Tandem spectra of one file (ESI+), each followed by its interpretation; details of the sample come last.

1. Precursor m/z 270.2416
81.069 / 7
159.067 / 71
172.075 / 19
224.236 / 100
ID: Composition C16H32NO2+; not identified further. Confidence 0.99. Eluted at 595 s.
Assigned peaks: 224.236: C15H30N+; 81.069: C6H9+

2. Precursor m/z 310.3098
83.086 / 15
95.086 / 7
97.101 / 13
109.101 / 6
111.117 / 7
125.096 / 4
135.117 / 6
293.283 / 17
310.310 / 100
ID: Composition C20H40NO+; not identified further. Confidence 1.00. Eluted at 982 s.
Assigned peaks: 310.310: C20H40NO+ (precursor); 293.283: C20H37O+; 135.117: C10H15+; 125.096: C8H13O+; 111.117: C8H15+; 109.101: C8H13+; 97.101: C7H13+; 95.086: C7H11+; 83.086: C6H11+

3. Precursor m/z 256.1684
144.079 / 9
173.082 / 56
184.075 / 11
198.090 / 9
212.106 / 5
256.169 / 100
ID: Composition C17H22NO+; not identified further. Confidence 1.00. Eluted at 628 s.
Assigned peaks: 256.169: C17H22NO+ (precursor); 212.106: C14H14NO+; 198.090: C13H12NO+; 184.075: C12H10NO+; 173.082: C11H11NO+•

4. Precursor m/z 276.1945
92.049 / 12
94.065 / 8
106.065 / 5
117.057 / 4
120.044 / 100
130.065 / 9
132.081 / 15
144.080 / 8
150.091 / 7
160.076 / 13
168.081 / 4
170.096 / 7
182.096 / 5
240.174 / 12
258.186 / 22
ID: Ion C17H26NO2+, likely [M+H]+ of C17H25NO2; structure open. Confidence 0.97. Eluted at 698 s.
Assigned peaks: 258.186: C17H24NO+; 240.174: C17H22N+; 160.076: C10H10NO+; 150.091: C9H12NO+; 144.080: C10H10N+; 132.081: C9H10N+; 130.065: C9H8N+; 120.044: C7H6NO+; 106.065: C7H8N+; 94.065: C6H8N+; 92.049: C6H6N+

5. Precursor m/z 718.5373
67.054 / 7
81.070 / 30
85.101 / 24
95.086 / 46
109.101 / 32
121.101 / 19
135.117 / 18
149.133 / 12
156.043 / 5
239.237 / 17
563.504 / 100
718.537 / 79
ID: Composition C39H77NO8P+; not identified further. Confidence 0.96. Eluted at 1111 s.
Assigned peaks: 718.537: C39H77NO8P+ (precursor); 563.504: C36H67O4+; 239.237: C16H31O+; 149.133: C11H17+; 135.117: C10H15+; 121.101: C9H13+; 109.101: C8H13+; 95.086: C7H11+; 85.101: C6H13+; 81.070: C6H9+; 67.054: C5H7+

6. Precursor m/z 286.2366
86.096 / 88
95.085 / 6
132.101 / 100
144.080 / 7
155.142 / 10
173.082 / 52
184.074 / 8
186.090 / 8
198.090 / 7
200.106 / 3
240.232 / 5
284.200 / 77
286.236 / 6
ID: Ion C16H32NO3+, likely [M+H]+ of C16H31NO3; structure open. Likely class: Carboxylic acids and derivatives. Confidence 0.99. Eluted at 673 s.
Chance of each structure for C16H31NO3 [M+H]+: Leu-C10:0, CCCCCCCCCC(=O)NC(CC(C)C)C(=O)O, p=0.25; 2-(decanoylamino)hexanoic acid, CCCCCCCCCC(=O)NC(CCCC)C(=O)O, p=0.04; none of these, p=0.71
Assigned peaks: 286.236: C16H32NO3+ (precursor); 240.232: C15H30NO+; 155.142: C10H19O+; 132.101: C6H14NO2+; 95.085: C7H11+; 86.096: C5H12N+

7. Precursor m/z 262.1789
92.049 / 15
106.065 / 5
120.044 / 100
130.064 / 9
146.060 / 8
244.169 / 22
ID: Composition C16H24NO2+; not identified further. Confidence 0.99. Eluted at 653 s.
Assigned peaks: 244.169: C16H22NO+; 146.060: C9H8NO+; 130.064: C9H8N+; 120.044: C7H6NO+; 106.065: C7H8N+; 92.049: C6H6N+

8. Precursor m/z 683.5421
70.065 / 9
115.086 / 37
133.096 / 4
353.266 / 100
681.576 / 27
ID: Composition C38H76NaO8+; not identified further. Confidence 0.91. Eluted at 884 s.
Assigned peaks: 353.266: C19H38NaO4+

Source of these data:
Sample origin: Burkholderia ambifaria
Instrument: impact II
Medium: LB
Extract: solid-phase extraction
Time: 24 h
Strain: HI4274
Study: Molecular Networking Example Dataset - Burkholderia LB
Keywords: Burkholderia, ornibactin
